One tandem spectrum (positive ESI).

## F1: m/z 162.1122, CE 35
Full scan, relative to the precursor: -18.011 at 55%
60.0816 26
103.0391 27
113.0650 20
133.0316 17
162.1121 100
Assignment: The ion is C7H16NO3+. Observed at 22.9 min.
Peak formulas, by exact mass: 162.1121 C7H16NO3+ (precursor); 103.0391 C4H7O3+ (loss of C3H9N); 60.0816 C3H10N+

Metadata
Sample origin: Mus musculus
MS platform: Thermo Q Exactive Orbitrap
Preparation in this study: Tissue homogenized in cold 80% methanol, dried, reconstituted in 50% acetonitrile; HILIC (ZIC-pHILIC) on Vanquish UHPLC with Q Exactive, polarity switching, 13C-glucose tracing.
Sample: material: placenta; method: HILIC, polarity switching, 13C-glucose tracing; genotype: wild type; chromatography: HILIC; SeQuant ZIC-HILIC (150 x 2.1mm,5um)
Title: Atlas of fetal metabolism during mid-to-late gestation and diabetic pregnancy. Dynamic Labelling experiment.
Repository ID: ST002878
